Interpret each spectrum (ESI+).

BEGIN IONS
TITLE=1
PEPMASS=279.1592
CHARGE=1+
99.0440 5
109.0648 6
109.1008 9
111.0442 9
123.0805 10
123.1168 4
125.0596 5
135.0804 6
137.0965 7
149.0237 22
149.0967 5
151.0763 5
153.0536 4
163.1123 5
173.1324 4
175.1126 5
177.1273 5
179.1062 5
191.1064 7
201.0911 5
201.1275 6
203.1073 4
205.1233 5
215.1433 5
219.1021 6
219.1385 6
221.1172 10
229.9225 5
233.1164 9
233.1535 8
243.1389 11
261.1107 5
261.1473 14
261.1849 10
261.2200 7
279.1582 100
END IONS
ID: Ion C16H23O4+, likely [M+H]+ of C16H22O4; structure open. RT = 24 s.
Peaks: 99.0440 C5H7O2+; 109.0648 C7H9O+; 109.1008 C8H13+; 111.0442 C6H7O2+; 123.0805 C8H11O+; 123.1168 C9H15+; 125.0596 C7H9O2+; 135.0804 C9H11O+; 137.0965 C9H13O+; 149.0237 C8H5O3+; 149.0967 C10H13O+; 151.0763 C9H11O2+; 163.1123 C11H15O+; 173.1324 C13H17+; 175.1126 C12H15O+; 177.1273 C12H17O+; 179.1062 C11H15O2+; 191.1064 C12H15O2+ (C4H8O2 lost); 201.0911 C13H13O2+ (C3H10O2 lost); 201.1275 C14H17O+ (C2H6O3 lost); 203.1073 C13H15O2+ (C3H8O2 lost); 205.1233 C13H17O2+ (C3H6O2 lost); 215.1433 C15H19O+ (CH2O2 + H2O lost); 219.1021 C13H15O3+ (C3H8O lost); 219.1385 C14H19O2+ (C2H4O2 lost); 221.1172 C13H17O3+ (C3H6O lost); 233.1535 C15H21O2+ (CH2O2 lost); 243.1389 C16H19O2+ (2 H2O lost); 279.1582 precursor

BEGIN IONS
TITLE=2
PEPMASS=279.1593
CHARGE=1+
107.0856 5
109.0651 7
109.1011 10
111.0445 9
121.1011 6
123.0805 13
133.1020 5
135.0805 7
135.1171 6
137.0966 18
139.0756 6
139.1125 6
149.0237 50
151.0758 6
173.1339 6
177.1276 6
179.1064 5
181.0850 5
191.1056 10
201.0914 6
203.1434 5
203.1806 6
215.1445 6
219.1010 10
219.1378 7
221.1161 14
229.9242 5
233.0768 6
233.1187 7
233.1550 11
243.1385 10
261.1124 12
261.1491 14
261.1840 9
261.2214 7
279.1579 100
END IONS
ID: Ion C16H23O4+, likely [M+H]+ of C16H22O4; structure open. RT = 121 s.
Candidates for C16H22O4 [M+H]+, with the chance of each: Dibutyl phthalate, CCCCOC(=O)c1ccccc1C(=O)OCCCC, p=0.14; Octyl hydrogen phthalate, CCCCCCCCOC(=O)c1ccccc1C(=O)O, p=0.04; other, p=0.82
Peaks: 107.0856 C8H11+; 109.0651 C7H9O+; 109.1011 C8H13+; 111.0445 C6H7O2+; 121.1011 C9H13+; 123.0805 C8H11O+; 133.1020 C10H13+; 135.0805 C9H11O+; 135.1171 C10H15+; 137.0966 C9H13O+; 139.0756 C8H11O2+; 139.1125 C9H15O+; 149.0237 C8H5O3+; 151.0758 C9H11O2+; 177.1276 C12H17O+; 179.1064 C11H15O2+; 201.0914 C13H13O2+ (C3H10O2 lost); 203.1434 C14H19O+ (C2H4O3 lost); 219.1010 C13H15O3+ (C3H8O lost); 219.1378 C14H19O2+ (C2H4O2 lost); 243.1385 C16H19O2+ (2 H2O lost); 261.1491 C16H21O3+ (H2O lost); 279.1579 precursor

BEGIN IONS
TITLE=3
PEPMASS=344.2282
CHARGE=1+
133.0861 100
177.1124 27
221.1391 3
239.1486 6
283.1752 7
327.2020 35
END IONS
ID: heptaethylene glycol, OCCOCCOCCOCCOCCOCCOCCO; C14H30O8, [M+NH4]+. No standard was run. Class: Organooxygen compounds. RT = 142 s.
Candidates for C14H30O8 [M+NH4]+, with the chance of each: heptaethylene glycol, OCCOCCOCCOCCOCCOCCOCCO, p=0.99; other, p=0.01
Peaks: 133.0861 C6H13O3+ from *CCOCCOCCO; 177.1124 C8H17O4+ from *CCOCCOCCOCCO; 239.1486 C10H23O6+ from *OCCOCCOCCOCCOCCO; 283.1752 C12H27O7+ from *OCCOCCOCCOCCOCCOCCO; 327.2020 C14H31O8+ (NH3 lost)

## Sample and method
Instrument: LTQ Velos ETD
This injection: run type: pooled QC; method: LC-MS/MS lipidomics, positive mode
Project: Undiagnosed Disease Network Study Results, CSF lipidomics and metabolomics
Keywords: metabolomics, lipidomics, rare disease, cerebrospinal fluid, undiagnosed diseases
